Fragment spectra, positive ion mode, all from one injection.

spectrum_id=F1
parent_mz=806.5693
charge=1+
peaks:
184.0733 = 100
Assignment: [M+H]+ of PC 38:6, C46H80NO8P. RT = 9.9 min Energy setting: 30.
Peak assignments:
- 184.0733 C5H15NO4P+

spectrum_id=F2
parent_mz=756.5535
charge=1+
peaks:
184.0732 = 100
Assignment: Ion C42H79NO8P+, likely [M+H]+ of C42H78NO8P; structure open. RT = 9.8 min Energy setting: 30.
Peak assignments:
- 184.0732 C5H15NO4P+

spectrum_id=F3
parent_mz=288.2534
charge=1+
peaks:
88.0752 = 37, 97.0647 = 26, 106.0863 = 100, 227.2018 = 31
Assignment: [M+H]+ of C16H33NO3: Lauryl diethanolamide, CCCCCCCCCCCC(=O)N(CCO)CCO, or an isomer much like it. RT = 9.9 min Energy setting: 30.
Chance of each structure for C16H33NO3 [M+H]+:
- Lauryl diethanolamide, CCCCCCCCCCCC(=O)N(CCO)CCO (0.16)
- other (0.84)
Peak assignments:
- 106.0863 C4H12NO2+ (C12H22O lost)
- 97.0647 C6H9O+ (C10H25NO2 lost)
- 88.0752 C4H10NO+

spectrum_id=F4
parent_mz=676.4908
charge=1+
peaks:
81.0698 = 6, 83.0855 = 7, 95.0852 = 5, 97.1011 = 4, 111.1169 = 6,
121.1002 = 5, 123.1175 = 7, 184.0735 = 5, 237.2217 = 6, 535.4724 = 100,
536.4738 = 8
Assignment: Composition C36H71NO8P+; not identified further. RT = 9.8 min Energy setting: 30.
Peak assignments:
- 535.4724 C34H63O4+ (C2H8NO4P lost)
- 237.2217 C16H29O+
- 184.0735 C5H15NO4P+
- 123.1175 C9H15+
- 121.1002 C9H13+
- 111.1169 C8H15+
- 97.1011 C7H13+
- 95.0852 C7H11+
- 83.0855 C6H11+
- 81.0698 C6H9+

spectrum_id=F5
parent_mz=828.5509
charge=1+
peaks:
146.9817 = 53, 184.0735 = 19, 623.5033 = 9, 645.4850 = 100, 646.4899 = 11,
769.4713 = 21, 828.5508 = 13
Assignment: Ion C46H80NNaO8P+, likely [M+Na]+ of C46H80NO8P; structure open. RT = 9.8 min Energy setting: 30.
Peak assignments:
- 828.5508 C46H80NNaO8P+ precursor
- 623.5033 C41H67O4+
- 146.9817 C2H5NaO4P+

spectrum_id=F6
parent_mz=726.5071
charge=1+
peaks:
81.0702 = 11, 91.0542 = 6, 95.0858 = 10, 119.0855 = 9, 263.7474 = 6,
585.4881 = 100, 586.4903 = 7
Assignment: Fragments are those of a phosphatidylethanolamine. Mass fits PE 35:4, C40H72NO8P, as [M+H]+. Only the total of carbons and double bonds is known. RT = 9.8 min Energy setting: 30.
Peak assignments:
- 585.4881 C38H65O4+ (C2H8NO4P lost)
- 119.0855 C9H11+
- 95.0858 C7H11+
- 91.0542 C7H7+
- 81.0702 C6H9+

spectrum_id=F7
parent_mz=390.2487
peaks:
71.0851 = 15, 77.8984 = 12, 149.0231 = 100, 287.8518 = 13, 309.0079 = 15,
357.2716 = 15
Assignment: Not annotated. RT = 9.8 min Energy setting: 30.

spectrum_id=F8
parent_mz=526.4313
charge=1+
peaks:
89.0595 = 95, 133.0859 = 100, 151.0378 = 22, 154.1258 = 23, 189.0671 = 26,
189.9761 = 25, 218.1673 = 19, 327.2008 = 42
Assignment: Ion C27H60NO8+, likely [M+NH4]+ of C27H56O8; structure open. RT = 9.8 min Energy setting: 30.
Chance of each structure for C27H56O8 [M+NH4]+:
- CCCCCCCCCCCCCOCCOCCOCCOCCOCCOCCOCCO (0.30)
- CC(C)CCCCCCCCCCOCCOCCOCCOCCOCCOCCOCCO (0.07)
- CCCCCCCCCCCC(C)OCCOCCOCCOCCOCCOCCOCCO (in silico) (0.04)
- other (0.59)
Peak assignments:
- 327.2008 C14H31O8+ (C13H29N lost)
- 151.0378 C8H7O3+

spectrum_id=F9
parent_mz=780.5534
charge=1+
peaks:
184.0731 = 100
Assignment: Ion C44H79NO8P+, likely [M+H]+ of C44H78NO8P; structure open. Class: Glycerophospholipids. RT = 9.8 min Energy setting: 30.
Peak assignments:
- 184.0731 C5H15NO4P+

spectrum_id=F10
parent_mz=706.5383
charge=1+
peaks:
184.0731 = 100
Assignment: PC 30:0, C38H76NO8P, [M+H]+; phosphatidylcholine by its class-specific fragments. Only the total of carbons and double bonds is known. RT = 9.9 min Energy setting: 30.
Peak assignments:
- 184.0731 C5H15NO4P+

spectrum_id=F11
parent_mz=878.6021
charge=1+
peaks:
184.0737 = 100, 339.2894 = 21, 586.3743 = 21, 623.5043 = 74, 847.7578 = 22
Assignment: Not annotated. RT = 9.9 min Energy setting: 30.

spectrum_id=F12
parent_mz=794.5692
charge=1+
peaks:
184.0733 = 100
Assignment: Ion C45H81NO8P+, likely [M+H]+ of C45H80NO8P; structure open. RT = 9.9 min Energy setting: 30.
Peak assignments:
- 184.0733 C5H15NO4P+

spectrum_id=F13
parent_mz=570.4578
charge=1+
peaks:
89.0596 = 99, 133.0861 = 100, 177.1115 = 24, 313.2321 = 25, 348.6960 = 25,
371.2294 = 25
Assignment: Ion C29H64NO9+, likely [M+NH4]+ of C29H60O9; structure open. Class: Organooxygen compounds. RT = 9.9 min Energy setting: 30.
Chance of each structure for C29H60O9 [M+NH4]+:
- CCCCCCCCCCCC(C)OCCOCCOCCOCCOCCOCCOCCOCCO (0.26)
- CCCCCCCCCCCCCOCCOCCOCCOCCOCCOCCOCCOCCO (0.14)
- CCCCCCCCCCC(CC)OCCOCCOCCOCCOCCOCCOCCOCCO (in silico) (0.04)
- CCCCCCC(CCCCCC)OCCOCCOCCOCCOCCOCCOCCOCCO (in silico) (0.03)
- other (0.53)
Peak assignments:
- 177.1115 C8H17O4+
- 133.0861 C6H13O3+
- 89.0596 C4H9O2+

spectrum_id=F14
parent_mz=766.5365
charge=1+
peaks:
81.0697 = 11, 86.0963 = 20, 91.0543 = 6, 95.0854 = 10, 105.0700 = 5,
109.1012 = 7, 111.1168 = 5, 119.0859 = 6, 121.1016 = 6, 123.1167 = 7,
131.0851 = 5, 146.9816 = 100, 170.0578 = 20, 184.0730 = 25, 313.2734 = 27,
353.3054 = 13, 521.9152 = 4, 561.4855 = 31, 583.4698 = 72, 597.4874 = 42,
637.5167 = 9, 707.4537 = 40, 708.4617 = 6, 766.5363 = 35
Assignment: Tentative composition C41H78NNaO8P+. RT = 9.8 min Energy setting: 30.
Peak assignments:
- 766.5363 C41H78NNaO8P+ precursor
- 597.4874 C39H65O4+ (C2H13NNaO4P lost)
- 353.3054 C22H41O3+
- 313.2734 C19H37O3+
- 146.9816 C2H5NaO4P+
- 131.0851 C10H11+
- 123.1167 C9H15+
- 121.1016 C9H13+
- 119.0859 C9H11+
- 111.1168 C8H15+
- 109.1012 C8H13+
- 105.0700 C8H9+
- 95.0854 C7H11+
- 91.0543 C7H7+
- 86.0963 C5H12N+
- 81.0697 C6H9+

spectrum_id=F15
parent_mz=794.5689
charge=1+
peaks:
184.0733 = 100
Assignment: Ion C45H81NO8P+, likely [M+H]+ of C45H80NO8P; structure open. Class: Glycerophospholipids. RT = 9.8 min Energy setting: 30.
Peak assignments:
- 184.0733 C5H15NO4P+

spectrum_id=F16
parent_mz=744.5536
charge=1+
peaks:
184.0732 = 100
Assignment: Ion C41H79NO8P+, likely [M+H]+ of C41H78NO8P; structure open. Class: Glycerophospholipids. RT = 9.9 min Energy setting: 30.
Peak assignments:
- 184.0732 C5H15NO4P+

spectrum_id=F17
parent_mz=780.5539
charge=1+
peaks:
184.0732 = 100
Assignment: Ion C44H79NO8P+, likely [M+H]+ of C44H78NO8P; structure open. RT = 9.9 min Energy setting: 30.
Peak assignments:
- 184.0732 C5H15NO4P+

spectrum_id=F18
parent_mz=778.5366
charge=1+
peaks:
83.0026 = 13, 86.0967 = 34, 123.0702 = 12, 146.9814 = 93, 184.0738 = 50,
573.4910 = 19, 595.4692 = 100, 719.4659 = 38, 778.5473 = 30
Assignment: Ion C42H78NNaO8P+, likely [M+Na]+ of C42H78NO8P; structure open. RT = 9.9 min Energy setting: 30.
Peak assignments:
- 573.4910 C40H63NO+•
- 146.9814 C2H5NaO4P+
- 86.0967 C5H12N+

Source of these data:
Sample origin: Caenorhabditis elegans
Acquired on: Thermo Orbitrap ID-X Tribrid
Study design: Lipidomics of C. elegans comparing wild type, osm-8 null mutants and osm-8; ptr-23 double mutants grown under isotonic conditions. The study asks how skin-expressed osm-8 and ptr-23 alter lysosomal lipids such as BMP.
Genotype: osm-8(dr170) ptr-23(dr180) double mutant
Method: positive mode lipidomics, C18
Medium: NGM plates with OP50, 51 mM NaCl
Time: day 1 adult
Material: whole worms (day 1 adults)
Dataset: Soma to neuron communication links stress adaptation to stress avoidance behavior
